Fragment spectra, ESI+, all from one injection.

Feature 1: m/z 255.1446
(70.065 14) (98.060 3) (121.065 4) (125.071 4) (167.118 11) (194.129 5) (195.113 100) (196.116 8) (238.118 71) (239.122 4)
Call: Ion C11H19N4O3+, likely [M+H]+ of C11H18N4O3; structure open. It comes off at 0.4 min.
Peak assignments: 70.065 = C4H8N+; 121.065 = C8H9O+; 125.071 = C6H9N2O+; 167.118 = C9H15N2O+ (loss of C2H4N2O2); 194.129 = C10H16N3O+ (loss of CH3NO2); 195.113 = C10H15N2O2+ (loss of CH4N2O); 238.118 = C11H16N3O3+ (loss of NH3)
Possible structures for C11H18N4O3 [M+H]+ (probability): NC(=O)NCCCC1NC(=O)C2CCCN2C1=O (in silico) 20%; not listed 80%

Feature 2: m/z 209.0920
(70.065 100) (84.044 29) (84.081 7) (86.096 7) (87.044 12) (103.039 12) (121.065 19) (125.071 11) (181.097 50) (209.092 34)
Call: Composition C10H13N2O3+; not identified further. It comes off at 0.4 min.
Peak assignments: 70.065 = C4H8N+; 84.044 = C4H6NO+; 84.081 = C5H10N+; 87.044 = C4H7O2+; 103.039 = C4H7O3+; 121.065 = C8H9O+ (loss of C2H4N2O2); 125.071 = C6H9N2O+ (loss of C4H4O2); 181.097 = C9H13N2O2+ (loss of CO); 209.092 = precursor

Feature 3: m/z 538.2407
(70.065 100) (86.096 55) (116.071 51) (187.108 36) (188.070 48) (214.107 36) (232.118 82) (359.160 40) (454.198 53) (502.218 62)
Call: Ion C25H36N3O10+, likely [M+H]+ of C25H35N3O10; structure open. It comes off at 0.7 min.
Peak assignments: 70.065 = C4H8N+; 86.096 = C5H12N+; 116.071 = C5H10NO2+; 187.108 = C8H15N2O3+; 188.070 = C11H10NO2+; 214.107 = C10H16NO4+; 232.118 = C10H18NO5+; 359.160 = C19H23N2O5+; 454.198 = C24H28N3O6+ (loss of CH8O4); 502.218 = C25H32N3O8+ (loss of 2 H2O)
Possible structures for C25H35N3O10 [M+H]+ (probability): O=C(CN1CCCC1C(=O)NC(Cc1ccc(O)cc1)C(=O)N1CCCC1C(=O)O)C(O)C(O)C(O)CO (in silico) 8%; O=C(CNC(Cc1ccc(O)cc1)C(=O)N1CCCC1C(=O)N1CCCC1C(=O)O)C(O)C(O)C(O)CO (in silico) 3%; not listed 89%

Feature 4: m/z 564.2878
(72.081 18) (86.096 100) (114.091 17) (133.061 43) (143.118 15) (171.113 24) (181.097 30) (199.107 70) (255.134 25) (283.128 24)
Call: Ion C23H42N5O11+, likely [M+H]+ of C23H41N5O11; structure open. Class: Carboxylic acids and derivatives. It comes off at 1.2 min.
Peak assignments: 72.081 = C4H10N+; 86.096 = C5H12N+; 114.091 = C6H12NO+; 133.061 = C4H9N2O3+; 143.118 = C7H15N2O+; 171.113 = C8H15N2O2+; 181.097 = C9H13N2O2+; 199.107 = C9H15N2O3+; 255.134 = C12H19N2O4+; 283.128 = C13H19N2O5+

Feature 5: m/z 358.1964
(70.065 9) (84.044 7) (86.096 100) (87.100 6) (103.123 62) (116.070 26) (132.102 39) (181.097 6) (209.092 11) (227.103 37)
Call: Ion C16H28N3O6+, likely [M+H]+ of C16H27N3O6; structure open. Class: Carboxylic acids and derivatives. It comes off at 0.4 min.
Peak assignments: 70.065 = C4H8N+; 84.044 = C4H6NO+; 86.096 = C5H12N+; 103.123 = C5H15N2+; 116.070 = C5H10NO2+; 132.102 = C6H14NO2+; 181.097 = C9H13N2O2+; 209.092 = C10H13N2O3+; 227.103 = C10H15N2O4+

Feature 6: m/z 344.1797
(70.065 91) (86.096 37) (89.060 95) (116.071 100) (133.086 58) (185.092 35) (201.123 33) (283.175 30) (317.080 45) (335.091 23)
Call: Ion C15H26N3O6+, likely [M+H]+ of C15H25N3O6; structure open. It comes off at 1.2 min.
Peak assignments: 70.065 = C4H8N+; 86.096 = C5H12N+; 89.060 = C4H9O2+; 116.071 = C5H10NO2+; 185.092 = C8H13N2O3+; 201.123 = C9H17N2O3+

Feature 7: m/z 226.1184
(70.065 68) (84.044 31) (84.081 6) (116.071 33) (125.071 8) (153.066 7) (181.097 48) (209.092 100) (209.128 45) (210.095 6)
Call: Ion C10H16N3O3+, likely [M+H]+ of C10H15N3O3; structure open. Class: Carboxylic acids and derivatives. It comes off at 0.5 min.
Peak assignments: 70.065 = C4H8N+; 84.044 = C4H6NO+; 84.081 = C5H10N+; 116.071 = C5H10NO2+; 125.071 = C6H9N2O+; 153.066 = C7H9N2O2+ (loss of C3H7NO); 181.097 = C9H13N2O2+ (loss of CH3NO); 209.092 = C10H13N2O3+ (loss of NH3)
Possible structures for C10H15N3O3 [M+H]+ (probability): NC(=O)CCC1NC(=O)C2CCCN2C1=O (in silico) 20%; NC(=O)C1CCC(=O)N2CCCC2C(=O)N1 4%; NC(=O)C1CCCN1C(=O)C1CCC(=O)N1 3%; not listed 73%

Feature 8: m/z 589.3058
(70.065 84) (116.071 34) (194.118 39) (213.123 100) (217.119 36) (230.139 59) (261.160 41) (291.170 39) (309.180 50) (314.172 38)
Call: Ion C26H45N4O11+, likely [M+H]+ of C26H44N4O11; structure open. It comes off at 1.0 min.
Peak assignments: 70.065 = C4H8N+; 116.071 = C5H10NO2+; 194.118 = C11H16NO2+; 213.123 = C10H17N2O3+; 217.119 = C9H17N2O4+; 230.139 = C11H20NO4+; 261.160 = C15H21N2O2+; 291.170 = C16H23N2O3+; 309.180 = C16H25N2O4+; 314.172 = C14H24N3O5+

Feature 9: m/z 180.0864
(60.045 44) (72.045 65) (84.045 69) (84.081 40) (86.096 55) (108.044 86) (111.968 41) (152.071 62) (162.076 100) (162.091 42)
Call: Composition C6H14NO5+; not identified further. It comes off at 0.9 min.
Peak assignments: 60.045 = C2H6NO+; 72.045 = C3H6NO+; 84.045 = C4H6NO+ (loss of C2H8O4); 84.081 = C5H10N+ (loss of CH4O5); 108.044 = C6H6NO+ (loss of H8O4); 162.076 = C6H12NO4+ (loss of H2O)
Possible structures for C6H13NO5 [M+H]+ (probability): Glucosamine, NC1C(O)OC(CO)C(O)C1O 26%; 2-amino-3,4,5,6-tetrahydroxyhexanal, NC(C=O)C(O)C(O)C(O)CO 13%; 3-amino-3-deoxy-glucopyranose, NC1C(O)C(O)OC(CO)C1O 8%; Kanosamine, NC(C(O)C=O)C(O)C(O)CO 3%; not listed 50%

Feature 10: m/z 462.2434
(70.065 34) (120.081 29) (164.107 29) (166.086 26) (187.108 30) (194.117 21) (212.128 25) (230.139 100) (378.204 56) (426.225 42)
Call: Ion C20H36N3O9+, likely [M+H]+ of C20H35N3O9; structure open. Class: Carboxylic acids and derivatives. It comes off at 0.4 min.
Peak assignments: 70.065 = C4H8N+; 120.081 = C8H10N+; 164.107 = C10H14NO+; 166.086 = C9H12NO2+; 187.108 = C8H15N2O3+; 194.117 = C11H16NO2+; 212.128 = C11H18NO3+; 230.139 = C11H20NO4+; 378.204 = C19H28N3O5+ (loss of CH8O4); 426.225 = C20H32N3O7+ (loss of 2 H2O)
Possible structures for C20H35N3O9 [M+H]+ (probability): CCC(C)C(NCC(=O)C(O)C(O)C(O)CO)C(=O)N1CCCC1C(=O)NC(C)C(=O)O (in silico) 9%; CC(C)CC(NCC(=O)C(O)C(O)C(O)CO)C(=O)N1CCCC1C(=O)NC(C)C(=O)O (in silico) 9%; not listed 82%

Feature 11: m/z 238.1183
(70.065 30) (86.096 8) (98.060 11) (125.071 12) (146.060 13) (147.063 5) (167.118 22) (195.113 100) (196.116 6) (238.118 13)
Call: Composition C11H16N3O3+; not identified further. It comes off at 0.4 min.
Peak assignments: 70.065 = C4H8N+; 86.096 = C5H12N+; 98.060 = C5H8NO+; 125.071 = C6H9N2O+; 146.060 = C9H8NO+ (loss of C2H8N2O2); 167.118 = C9H15N2O+ (loss of C2HNO2); 195.113 = C10H15N2O2+ (loss of HNCO); 238.118 = precursor

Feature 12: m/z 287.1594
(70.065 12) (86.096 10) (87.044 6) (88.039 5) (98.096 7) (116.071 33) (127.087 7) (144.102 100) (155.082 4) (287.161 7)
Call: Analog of H-Ile-Pro-OH (CCC(C)C(N)C(=O)N1CCCC1C(=O)O); mass difference +58.0055, +C2H2O2. Formula C13H22N2O5, [M+H]+. The link is tentative. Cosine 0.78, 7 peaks. It comes off at 1.0 min.
Peak assignments: 70.065 = C4H8N+; 86.096 = C5H12N+; 116.071 = C5H10NO2+; 144.102 = C7H14NO2+; 287.161 = precursor

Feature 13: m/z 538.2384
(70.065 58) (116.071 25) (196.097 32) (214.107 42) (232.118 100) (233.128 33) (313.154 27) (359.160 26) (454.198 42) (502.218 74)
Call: Ion C25H36N3O10+, likely [M+H]+ of C25H35N3O10; structure open. It comes off at 1.2 min.
Peak assignments: 70.065 = C4H8N+; 116.071 = C5H10NO2+; 196.097 = C10H14NO3+; 214.107 = C10H16NO4+; 232.118 = C10H18NO5+; 233.128 = C13H17N2O2+; 313.154 = C18H21N2O3+; 359.160 = C19H23N2O5+; 454.198 = C24H28N3O6+ (loss of CH8O4); 502.218 = C25H32N3O8+ (loss of 2 H2O)
Possible structures for C25H35N3O10 [M+H]+ (probability): O=C(CN1CCCC1C(=O)NC(Cc1ccc(O)cc1)C(=O)N1CCCC1C(=O)O)C(O)C(O)C(O)CO (in silico) 8%; O=C(CNC(Cc1ccc(O)cc1)C(=O)N1CCCC1C(=O)N1CCCC1C(=O)O)C(O)C(O)C(O)CO (in silico) 3%; not listed 89%

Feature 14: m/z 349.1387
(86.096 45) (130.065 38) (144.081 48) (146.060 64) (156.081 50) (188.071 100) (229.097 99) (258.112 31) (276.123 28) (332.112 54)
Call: Unassigned. It comes off at 0.8 min.

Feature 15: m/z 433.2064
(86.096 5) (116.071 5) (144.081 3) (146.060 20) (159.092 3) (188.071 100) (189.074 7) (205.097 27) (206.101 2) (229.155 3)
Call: Ion C21H29N4O6+, likely [M+H]+ of C21H28N4O6; structure open. It comes off at 0.7 min.
Peak assignments: 86.096 = C5H12N+; 116.071 = C5H10NO2+; 146.060 = C9H8NO+; 188.071 = C11H10NO2+; 205.097 = C11H13N2O2+

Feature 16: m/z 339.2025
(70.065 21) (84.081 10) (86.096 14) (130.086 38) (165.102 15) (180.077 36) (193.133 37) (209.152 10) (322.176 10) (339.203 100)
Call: Tentative composition C16H27N4O4+. It comes off at 0.7 min.
Peak assignments: 70.065 = C4H8N+; 84.081 = C5H10N+; 86.096 = C5H12N+; 130.086 = C6H12NO2+; 165.102 = C9H13N2O+; 180.077 = C8H10N3O2+; 193.133 = C11H17N2O+; 209.152 = C11H19N3O+•; 322.176 = C16H24N3O4+ (loss of NH3); 339.203 = precursor

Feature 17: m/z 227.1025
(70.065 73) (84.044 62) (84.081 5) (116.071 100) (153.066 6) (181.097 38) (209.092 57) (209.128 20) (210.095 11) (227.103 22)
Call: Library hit: PyroGlu-Pro; C10H14N2O4; [M+H]+; O=C1CCC(C(=O)N2CCCC2C(=O)O)N1. Class: Carboxylic acids and derivatives. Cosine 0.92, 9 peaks. It comes off at 0.5 min.
Peak assignments: 70.065 = C4H8N+ pyrrolinium (proline/pyrrolidine immonium); 84.044 = C4H6NO+ (piece *C1CCC(=O)N1); 84.081 = C5H10N+; 116.071 = C5H10NO2+; 181.097 = C9H13N2O2+ (loss of CH2O2); 209.092 = C10H13N2O3+ (loss of H2O); 227.103 = precursor

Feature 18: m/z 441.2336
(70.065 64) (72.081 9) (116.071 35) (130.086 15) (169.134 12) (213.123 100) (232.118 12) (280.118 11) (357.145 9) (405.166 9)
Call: Ion C20H33N4O7+, likely [M+H]+ of C20H32N4O7; structure open. It comes off at 0.9 min.
Peak assignments: 70.065 = C4H8N+; 72.081 = C4H10N+; 116.071 = C5H10NO2+; 130.086 = C6H12NO2+; 169.134 = C9H17N2O+; 213.123 = C10H17N2O3+; 232.118 = C10H18NO5+; 280.118 = C14H18NO5+
Possible structures for C20H32N4O7 [M+H]+ (probability): CC(C)C(NC(=O)C1CCCN1)C(=O)NC(CCC(=O)O)C(=O)N1CCCC1C(=O)O (in silico) 11%; not listed 89%

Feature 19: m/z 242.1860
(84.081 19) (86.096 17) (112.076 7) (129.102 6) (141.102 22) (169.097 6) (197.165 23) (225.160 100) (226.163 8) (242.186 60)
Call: Ion C12H24N3O2+, likely [M+H]+ of C12H23N3O2; structure open. It comes off at 0.6 min.
Peak assignments: 84.081 = C5H10N+; 86.096 = C5H12N+; 112.076 = C6H10NO+; 129.102 = C6H13N2O+; 141.102 = C7H13N2O+; 169.097 = C8H13N2O2+ (loss of C4H11N); 197.165 = C11H21N2O+ (loss of CH3NO); 225.160 = C12H21N2O2+ (loss of NH3); 242.186 = precursor
Possible structures for C12H23N3O2 [M+H]+ (probability): 3-(4-aminobutyl)-6-(2-methylpropyl)piperazine-2,5-dione, CC(C)CC1NC(=O)C(CCCCN)NC1=O 40%; 3-(4-aminobutyl)-6-[(2S)-butan-2-yl]piperazine-2,5-dione, CCC(C)C1NC(=O)C(CCCCN)NC1=O (in silico) 10%; not listed 50%

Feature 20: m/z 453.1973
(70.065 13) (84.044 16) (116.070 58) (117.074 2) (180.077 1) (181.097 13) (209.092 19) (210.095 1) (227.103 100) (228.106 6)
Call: Composition C20H29N4O8+; not identified further. It comes off at 0.5 min.
Peak assignments: 70.065 = C4H8N+; 84.044 = C4H6NO+; 116.070 = C5H10NO2+; 181.097 = C9H13N2O2+; 209.092 = C10H13N2O3+; 227.103 = C10H15N2O4+

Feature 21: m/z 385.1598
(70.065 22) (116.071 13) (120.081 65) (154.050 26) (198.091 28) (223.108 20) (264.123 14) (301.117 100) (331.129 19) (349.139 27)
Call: Ion C17H25N2O8+, likely [M+H]+ of C17H24N2O8; structure open. Class: Carboxylic acids and derivatives. It comes off at 0.6 min.
Peak assignments: 70.065 = C4H8N+; 116.071 = C5H10NO2+; 120.081 = C8H10N+; 154.050 = C7H8NO3+; 198.091 = C13H12NO+; 223.108 = C11H15N2O3+; 264.123 = C14H18NO4+; 301.117 = C16H17N2O4+ (loss of CH8O4); 331.129 = C17H19N2O5+ (loss of 3 H2O); 349.139 = C17H21N2O6+ (loss of 2 H2O)
Possible structures for C17H24N2O8 [M+H]+ (probability): O=C(O)CNC(=O)C(Cc1ccccc1)NCC(=O)C(O)C(O)C(O)CO (in silico) 9%; O=C(O)CNC(=O)C(Cc1ccccc1)NCC1(O)OC(CO)C(O)C1O (in silico) 6%; not listed 85%

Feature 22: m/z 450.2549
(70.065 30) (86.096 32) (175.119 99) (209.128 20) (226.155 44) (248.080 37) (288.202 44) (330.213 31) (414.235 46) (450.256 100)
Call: Ion C18H36N5O8+, likely [M+H]+ of C18H35N5O8; structure open. Class: Carboxylic acids and derivatives. It comes off at 0.4 min.
Peak assignments: 70.065 = C4H8N+; 86.096 = C5H12N+; 175.119 = C6H15N4O2+; 209.128 = C11H17N2O2+; 226.155 = C11H20N3O2+; 288.202 = C12H26N5O3+; 330.213 = C14H28N5O4+; 414.235 = C18H32N5O6+ (loss of 2 H2O); 450.256 = precursor

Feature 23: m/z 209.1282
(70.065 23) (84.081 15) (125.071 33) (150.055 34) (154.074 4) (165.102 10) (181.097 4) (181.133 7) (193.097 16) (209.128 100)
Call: Composition C11H17N2O2+; not identified further. Class: Carboxylic acids and derivatives. It comes off at 0.4 min.
Peak assignments: 70.065 = C4H8N+; 84.081 = C5H10N+; 125.071 = C6H9N2O+ (loss of C5H8O); 150.055 = C8H8NO2+ (loss of C3H9N); 154.074 = C7H10N2O2+•; 165.102 = C9H13N2O+ (loss of C2H4O); 181.097 = C9H13N2O2+ (loss of C2H4); 181.133 = C10H17N2O+ (loss of CO); 193.097 = C10H13N2O2+ (loss of CH4); 209.128 = precursor

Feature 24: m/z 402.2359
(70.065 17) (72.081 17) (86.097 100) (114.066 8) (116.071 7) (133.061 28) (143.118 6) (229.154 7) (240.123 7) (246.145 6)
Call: Ion C17H32N5O6+, likely [M+H]+ of C17H31N5O6; structure open. Class: Polypeptides. It comes off at 1.0 min.
Peak assignments: 70.065 = C4H8N+; 72.081 = C4H10N+; 86.097 = C5H12N+; 114.066 = C4H8N3O+; 116.071 = C5H10NO2+; 133.061 = C4H9N2O3+; 143.118 = C7H15N2O+; 229.154 = C11H21N2O3+; 240.123 = C12H18NO4+; 246.145 = C10H20N3O4+

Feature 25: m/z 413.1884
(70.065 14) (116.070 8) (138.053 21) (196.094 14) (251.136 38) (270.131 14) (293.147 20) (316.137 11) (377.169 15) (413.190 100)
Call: Ion C17H30N2NaO8+, likely [M+Na]+ of C17H30N2O8; structure open. Class: Carboxylic acids and derivatives. It comes off at 0.7 min.
Peak assignments: 70.065 = C4H8N+; 116.070 = C5H10NO2+; 138.053 = C5H9NNaO2+; 196.094 = C8H15NNaO3+; 251.136 = C11H20N2NaO3+; 270.131 = C11H21NNaO5+; 293.147 = C13H22N2NaO4+; 316.137 = C12H23NNaO7+ (loss of C5H7NO); 413.190 = precursor

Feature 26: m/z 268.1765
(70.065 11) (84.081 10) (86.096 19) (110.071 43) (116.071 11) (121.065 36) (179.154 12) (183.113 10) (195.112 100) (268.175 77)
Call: Tentative composition C12H22N5O2+. It comes off at 0.5 min.
Peak assignments: 70.065 = C4H8N+; 84.081 = C5H10N+; 86.096 = C5H12N+; 110.071 = C5H8N3+; 116.071 = C5H10NO2+; 121.065 = C8H9O+; 179.154 = C11H19N2+ (loss of CH3N3O2); 183.113 = C9H15N2O2+ (loss of C3H7N3); 195.112 = C10H15N2O2+ (loss of C2H7N3); 268.175 = precursor

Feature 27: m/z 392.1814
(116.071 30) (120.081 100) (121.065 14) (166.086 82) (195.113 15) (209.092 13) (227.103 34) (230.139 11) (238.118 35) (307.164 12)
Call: Ion C19H26N3O6+, likely [M+H]+ of C19H25N3O6; structure open. It comes off at 0.5 min.
Peak assignments: 116.071 = C5H10NO2+; 120.081 = C8H10N+; 121.065 = C8H9O+; 166.086 = C9H12NO2+; 195.113 = C10H15N2O2+; 209.092 = C10H13N2O3+; 227.103 = C10H15N2O4+; 230.139 = C11H20NO4+; 238.118 = C11H16N3O3+; 307.164 = C16H23N2O4+ (loss of C3H3NO2)
Possible structures for C19H25N3O6 [M+H]+ (probability): Glu-Phe-Pro, NC(CCC(=O)O)C(=O)NC(Cc1ccccc1)C(=O)N1CCCC1C(=O)O 21%; not listed 79%

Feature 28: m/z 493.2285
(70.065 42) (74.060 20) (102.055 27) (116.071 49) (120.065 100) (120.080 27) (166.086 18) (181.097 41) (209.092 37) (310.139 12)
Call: Ion C23H33N4O8+, likely [M+H]+ of C23H32N4O8; structure open. It comes off at 0.5 min.
Peak assignments: 70.065 = C4H8N+; 74.060 = C3H8NO+; 102.055 = C4H8NO2+; 116.071 = C5H10NO2+; 120.065 = C4H10NO3+; 120.080 = C8H10N+; 166.086 = C9H12NO2+; 181.097 = C9H13N2O2+; 209.092 = C10H13N2O3+; 310.139 = C14H20N3O5+

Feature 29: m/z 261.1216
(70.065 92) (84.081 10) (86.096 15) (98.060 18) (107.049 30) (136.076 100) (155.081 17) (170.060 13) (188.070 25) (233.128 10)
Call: Tentative: cyclo(tyrosyl-prolyl) (C14H16N2O3, [M+H]+), O=C1C(Cc2ccc(O)cc2)N=C(O)C2CCCN12, or a close isomer. Belongs to Organic acids and derivatives / Carboxylic acids and derivatives. It comes off at 1.2 min.
Peak assignments: 70.065 = C4H8N+; 98.060 = C5H8NO+; 107.049 = C7H7O+; 136.076 = C8H10NO+; 155.081 = C7H11N2O2+; 233.128 = C13H17N2O2+ (loss of CO)

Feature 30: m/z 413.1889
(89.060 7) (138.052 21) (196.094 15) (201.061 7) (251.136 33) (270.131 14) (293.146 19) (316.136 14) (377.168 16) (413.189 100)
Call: Ion C17H30N2NaO8+, likely [M+Na]+ of C17H30N2O8; structure open. Class: Carboxylic acids and derivatives. It comes off at 1.2 min.
Peak assignments: 89.060 = C4H9O2+; 138.052 = C5H9NNaO2+; 196.094 = C8H15NNaO3+; 201.061 = C5H13O8+; 251.136 = C11H20N2NaO3+; 270.131 = C11H21NNaO5+; 293.146 = C13H22N2NaO4+; 316.136 = C12H23NNaO7+ (loss of C5H7NO); 413.189 = precursor

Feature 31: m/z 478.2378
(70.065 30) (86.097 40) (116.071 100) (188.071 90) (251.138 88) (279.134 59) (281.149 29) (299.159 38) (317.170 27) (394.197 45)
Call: Ion C20H36N3O10+, likely [M+H]+ of C20H35N3O10; structure open. Class: Carboxylic acids and derivatives. It comes off at 0.7 min.
Peak assignments: 70.065 = C4H8N+; 86.097 = C5H12N+; 116.071 = C5H10NO2+; 188.071 = C11H10NO2+; 251.138 = C13H19N2O3+; 281.149 = C14H21N2O4+; 299.159 = C14H23N2O5+; 317.170 = C14H25N2O6+; 394.197 = C19H28N3O6+ (loss of CH8O4)
Possible structures for C20H35N3O10 [M+H]+ (probability): CC(C)C(NC(=O)C(NCC(=O)C(O)C(O)C(O)CO)C(C)O)C(=O)N1CCCC1C(=O)O (in silico) 9%; CC(C)C(NCC(=O)C(O)C(O)C(O)CO)C(=O)NC(C(=O)N1CCCC1C(=O)O)C(C)O (in silico) 3%; not listed 88%

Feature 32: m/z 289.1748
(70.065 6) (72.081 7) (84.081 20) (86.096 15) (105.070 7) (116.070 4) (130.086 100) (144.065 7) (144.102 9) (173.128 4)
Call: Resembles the [M+H]+ spectrum of ValylIsoleucine (CCC(C)C(NC(=O)C(N)C(C)C)C(=O)O, m/z 231.1703); the precursor differs by +C2H2O2. Formula C13H24N2O5, [M+H]+. The link is tentative. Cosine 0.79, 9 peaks. It comes off at 0.6 min.
Peak assignments: 70.065 = C4H8N+; 72.081 = C4H10N+; 84.081 = C5H10N+; 86.096 = C5H12N+; 116.070 = C5H10NO2+; 130.086 = C6H12NO2+; 144.102 = C7H14NO2+

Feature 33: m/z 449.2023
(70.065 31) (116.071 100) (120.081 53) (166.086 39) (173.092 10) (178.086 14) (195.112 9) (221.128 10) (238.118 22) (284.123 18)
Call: Ion C21H29N4O7+, likely [M+H]+ of C21H28N4O7; structure open. It comes off at 0.5 min.
Peak assignments: 70.065 = C4H8N+; 116.071 = C5H10NO2+; 120.081 = C8H10N+; 166.086 = C9H12NO2+; 173.092 = C7H13N2O3+; 178.086 = C10H12NO2+; 195.112 = C10H15N2O2+; 221.128 = C12H17N2O2+; 238.118 = C11H16N3O3+; 284.123 = C12H18N3O5+

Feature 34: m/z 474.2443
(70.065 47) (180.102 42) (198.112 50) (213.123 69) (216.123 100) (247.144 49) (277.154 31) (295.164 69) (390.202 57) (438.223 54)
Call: Ion C21H36N3O9+, likely [M+H]+ of C21H35N3O9; structure open. It comes off at 0.5 min.
Peak assignments: 70.065 = C4H8N+; 180.102 = C10H14NO2+; 198.112 = C10H16NO3+; 213.123 = C10H17N2O3+; 216.123 = C10H18NO4+; 247.144 = C14H19N2O2+; 277.154 = C15H21N2O3+; 295.164 = C15H23N2O4+; 390.202 = C20H28N3O5+ (loss of CH8O4); 438.223 = C21H32N3O7+ (loss of 2 H2O)
Possible structures for C21H35N3O9 [M+H]+ (probability): CC(C)C(NCC(=O)C(O)C(O)C(O)CO)C(=O)N1CCCC1C(=O)N1CCCC1C(=O)O (in silico) 21%; not listed 79%

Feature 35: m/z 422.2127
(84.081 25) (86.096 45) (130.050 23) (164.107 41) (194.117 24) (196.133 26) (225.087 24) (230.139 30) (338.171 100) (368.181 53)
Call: Ion C17H32N3O9+, likely [M+H]+ of C17H31N3O9; structure open. Class: Carboxylic acids and derivatives. It comes off at 0.4 min.
Peak assignments: 84.081 = C5H10N+; 86.096 = C5H12N+; 130.050 = C5H8NO3+; 164.107 = C10H14NO+; 194.117 = C11H16NO2+; 196.133 = C11H18NO2+; 225.087 = C10H13N2O4+; 230.139 = C11H20NO4+; 338.171 = C16H24N3O5+ (loss of CH8O4); 368.181 = C17H26N3O6+ (loss of 3 H2O)

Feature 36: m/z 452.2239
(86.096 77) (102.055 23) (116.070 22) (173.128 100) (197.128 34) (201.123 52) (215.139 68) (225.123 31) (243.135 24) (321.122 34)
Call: Ion C18H34N3O10+, likely [M+H]+ of C18H33N3O10; structure open. It comes off at 1.3 min.
Peak assignments: 86.096 = C5H12N+; 102.055 = C4H8NO2+; 116.070 = C5H10NO2+; 173.128 = C8H17N2O2+; 197.128 = C10H17N2O2+; 201.123 = C9H17N2O3+; 215.139 = C10H19N2O3+; 225.123 = C11H17N2O3+; 243.135 = C11H19N2O4+; 321.122 = C16H19NO6+•

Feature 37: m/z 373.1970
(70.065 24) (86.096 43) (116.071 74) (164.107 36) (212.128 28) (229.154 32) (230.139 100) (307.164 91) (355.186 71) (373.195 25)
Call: Composition C17H29N2O7+; not identified further. Class: Carboxylic acids and derivatives. It comes off at 1.2 min.
Peak assignments: 70.065 = C4H8N+; 86.096 = C5H12N+; 116.071 = C5H10NO2+; 164.107 = C10H14NO+; 212.128 = C11H18NO3+; 229.154 = C11H21N2O3+; 230.139 = C11H20NO4+; 307.164 = C16H23N2O4+ (loss of CH6O3); 355.186 = C17H27N2O6+ (loss of H2O); 373.195 = precursor

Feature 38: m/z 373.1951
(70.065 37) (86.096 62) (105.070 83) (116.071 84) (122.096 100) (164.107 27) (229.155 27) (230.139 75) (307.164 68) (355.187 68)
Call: Composition C17H29N2O7+; not identified further. Class: Carboxylic acids and derivatives. It comes off at 0.7 min.
Peak assignments: 70.065 = C4H8N+; 86.096 = C5H12N+; 105.070 = C8H9+; 116.071 = C5H10NO2+; 122.096 = C8H12N+; 164.107 = C10H14NO+; 229.155 = C11H21N2O3+; 230.139 = C11H20NO4+; 307.164 = C16H23N2O4+ (loss of CH6O3); 355.187 = C17H27N2O6+ (loss of H2O)

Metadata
Species: Homo sapiens
Acquired on: Q Exactive
Study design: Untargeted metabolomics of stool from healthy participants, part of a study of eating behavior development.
Method: C18 RP-UHPLC, Q Exactive, positive mode
Extract: ethanol-water (9:1)
Clinical group: healthy
Material: stool
Title: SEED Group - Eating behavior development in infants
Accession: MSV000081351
